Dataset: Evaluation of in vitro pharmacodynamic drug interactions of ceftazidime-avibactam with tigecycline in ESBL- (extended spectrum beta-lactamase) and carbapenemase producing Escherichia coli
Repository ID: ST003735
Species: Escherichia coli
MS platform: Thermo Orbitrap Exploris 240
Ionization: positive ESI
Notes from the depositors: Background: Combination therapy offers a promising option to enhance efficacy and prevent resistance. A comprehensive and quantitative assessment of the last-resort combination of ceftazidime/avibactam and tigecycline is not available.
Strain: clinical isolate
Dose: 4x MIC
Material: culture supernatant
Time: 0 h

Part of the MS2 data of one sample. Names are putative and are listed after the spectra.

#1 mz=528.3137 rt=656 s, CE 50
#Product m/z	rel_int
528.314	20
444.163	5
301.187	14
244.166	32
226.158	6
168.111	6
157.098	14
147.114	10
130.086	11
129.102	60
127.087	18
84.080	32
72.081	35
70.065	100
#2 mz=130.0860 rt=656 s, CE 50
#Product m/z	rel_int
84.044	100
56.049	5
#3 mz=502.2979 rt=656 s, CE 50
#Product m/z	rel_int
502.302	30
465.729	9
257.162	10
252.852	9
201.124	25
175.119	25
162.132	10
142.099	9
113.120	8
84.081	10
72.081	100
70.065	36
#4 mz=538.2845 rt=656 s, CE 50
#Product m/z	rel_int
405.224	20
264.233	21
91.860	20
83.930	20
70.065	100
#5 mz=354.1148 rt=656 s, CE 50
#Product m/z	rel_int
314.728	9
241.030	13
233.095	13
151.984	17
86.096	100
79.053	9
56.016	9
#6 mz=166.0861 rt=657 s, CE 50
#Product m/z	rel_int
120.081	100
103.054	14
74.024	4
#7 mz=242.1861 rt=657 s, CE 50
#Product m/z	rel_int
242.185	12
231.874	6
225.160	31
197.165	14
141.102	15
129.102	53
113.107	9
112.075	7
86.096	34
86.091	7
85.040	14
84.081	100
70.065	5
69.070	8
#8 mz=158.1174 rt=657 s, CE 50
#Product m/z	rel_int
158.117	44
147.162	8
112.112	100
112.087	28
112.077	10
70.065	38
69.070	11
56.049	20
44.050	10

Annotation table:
1 (528.3137): C23H42N7O7+; most likely C23H41N7O7 as [M+H]+. No structure assigned. Likely class: Polypeptides.
Annotated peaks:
  70.065 C4H8N+
  72.081 C4H10N+
  84.080 C5H10N+
  127.087 C6H11N2O+
  129.102 C6H13N2O+
  130.086 C6H12NO2+
  147.114 C6H15N2O2+
  157.098 C7H13N2O2+
  244.166 C11H22N3O3+
  301.187 C13H25N4O4+
  528.314 precursor
2 (130.0860): C6H12NO2+; most likely C6H11NO2 as [M+H]+. No structure assigned.
Annotated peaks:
  56.049 C3H6N+ (C3H6O2 lost)
  84.044 C4H6NO+ (C2H6O lost)
3 (502.2979): C21H40N7O7+; most likely C21H39N7O7 as [M+H]+. No structure assigned. Likely class: Polypeptides.
Ranked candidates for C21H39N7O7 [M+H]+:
  CC(C)C(NC(=O)C(N)CCC(=O)O)C(=O)NC(C(=O)NC(CCCNC(=N)N)C(=O)O)C(C)C (in silico) 0.10
  CC(C)C(N)C(=O)NC(CCC(=O)O)C(=O)NC(C(=O)NC(CCCNC(=N)N)C(=O)O)C(C)C (in silico) 0.06
  something else 0.84
Annotated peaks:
  70.065 C4H8N+
  72.081 C4H10N+
  84.081 C5H10N+
  175.119 C6H15N4O2+
  502.302 precursor
4 (538.2845): No confident match or formula.
5 (354.1148): C12H24N3O5S2+; most likely C12H23N3O5S2 as [M+H]+. No structure assigned.
Ranked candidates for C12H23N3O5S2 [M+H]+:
  CC(C)CC(N)C(=O)NC(CSSCC(N)C(=O)O)C(=O)O (in silico) 0.06
  CCC(C)C(N)C(=O)NC(CSSCC(N)C(=O)O)C(=O)O (in silico) 0.05
  something else 0.89
Annotated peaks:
  79.053 C6H7+
  86.096 C5H12N+
  151.984 C3H6NO2S2+
  233.095 C9H17N2O3S+
  241.030 C6H13N2O4S2+
6 (166.0861): Neutral formula C9H11NO2 ([M+H]+); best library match Phenylalanine, SMILES NC(Cc1ccccc1)C(=O)O.
Annotated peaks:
  103.054 C8H7+ (CH5NO2 lost)
  120.081 C8H10N+ (CH2O2 lost)
7 (242.1861): C12H24N3O2+; most likely C12H23N3O2 as [M+H]+. No structure assigned.
Ranked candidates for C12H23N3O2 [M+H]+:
  3-(4-aminobutyl)-6-(2-methylpropyl)piperazine-2,5-dione, CC(C)CC1NC(=O)C(CCCCN)NC1=O 0.24
  3-(4-aminobutyl)-6-[(2S)-butan-2-yl]piperazine-2,5-dione, CCC(C)C1NC(=O)C(CCCCN)NC1=O (in silico) 0.04
  something else 0.72
Annotated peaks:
  69.070 C5H9+
  70.065 C4H8N+
  84.081 C5H10N+
  85.040 C3H5N2O+
  86.096 C5H12N+
  112.075 C6H10NO+
  113.107 C6H13N2+
  129.102 C6H13N2O+
  141.102 C7H13N2O+
  197.165 C11H21N2O+ (CH3NO lost)
  225.160 C12H21N2O2+ (NH3 lost)
  242.185 precursor
8 (158.1174): C8H16NO2+; most likely C8H15NO2 as [M+H]+. No structure assigned.
Ranked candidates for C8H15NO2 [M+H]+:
  2-(ethenylamino)-4-methylpentanoic acid, C=CNC(CC(C)C)C(=O)O 0.18
  2-methyl-4-(2-methylpropyl)-1,3-oxazolidin-5-one, CC(C)CC1NC(C)OC1=O 0.09
  2-(pentylideneamino)propanoic acid, CCCCC=NC(C)C(=O)O 0.06
  C=CNC(C(=O)O)C(C)CC (in silico) 0.05
  something else 0.62
Annotated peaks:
  44.050 C2H6N+
  56.049 C3H6N+
  69.070 C5H9+ (C3H7NO2 lost)
  70.065 C4H8N+ (C4H8O2 lost)
  112.077 C6H10NO+ (C2H6O lost)
  112.112 C7H14N+ (CH2O2 lost)
  158.117 precursor
